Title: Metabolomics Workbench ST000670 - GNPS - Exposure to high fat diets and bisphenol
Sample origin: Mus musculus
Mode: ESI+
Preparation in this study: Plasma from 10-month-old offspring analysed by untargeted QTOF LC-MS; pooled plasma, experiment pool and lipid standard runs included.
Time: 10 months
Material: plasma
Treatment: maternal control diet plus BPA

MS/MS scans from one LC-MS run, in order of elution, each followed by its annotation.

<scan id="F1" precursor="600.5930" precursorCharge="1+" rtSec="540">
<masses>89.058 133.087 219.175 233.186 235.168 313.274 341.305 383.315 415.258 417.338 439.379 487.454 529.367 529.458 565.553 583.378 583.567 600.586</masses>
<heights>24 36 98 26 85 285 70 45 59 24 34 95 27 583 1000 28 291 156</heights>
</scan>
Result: Ion C37H78NO4+, likely [M+NH4]+ of C37H74O4; structure open. Class: Glycerolipids. Confidence 1.00.
Peaks:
  600.586 C37H78NO4+ (precursor)
  583.567 C37H75O4+
  565.553 C37H73O3+
  313.274 C19H37O3+
  219.175 C15H23O+

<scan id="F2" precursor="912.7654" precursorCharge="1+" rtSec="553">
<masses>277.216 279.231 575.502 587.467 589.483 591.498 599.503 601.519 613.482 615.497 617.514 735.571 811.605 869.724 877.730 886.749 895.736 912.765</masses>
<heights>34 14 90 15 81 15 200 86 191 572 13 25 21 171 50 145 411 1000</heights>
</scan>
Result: Ion formula C57H102NO7+; adduct and structure open. Class: Glycerolipids. Confidence 1.00.
Peaks:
  912.765 C57H102NO7+ (precursor)
  895.736 C57H99O7+
  886.749 C55H100NO7+
  877.730 C57H97O6+
  869.724 C55H97O7+
  615.497 C39H67O5+
  613.482 C39H65O5+
  601.519 C39H69O4+
  599.503 C39H67O4+
  589.483 C37H65O5+
  575.502 C37H67O4+
  277.216 C18H29O2+

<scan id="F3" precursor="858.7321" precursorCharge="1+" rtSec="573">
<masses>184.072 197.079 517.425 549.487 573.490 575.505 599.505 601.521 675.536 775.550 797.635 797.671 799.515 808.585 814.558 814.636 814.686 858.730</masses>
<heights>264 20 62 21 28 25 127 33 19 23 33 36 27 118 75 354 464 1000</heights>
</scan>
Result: [M+H]+ of PC O-42:1, C50H100NO7P (rule-based lipid annotation).
Peaks:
  858.730 C50H101NO7P+ (precursor)
  675.536 C38H76O7P+
  549.487 C35H65O4+
  184.072 C5H15NO4P+
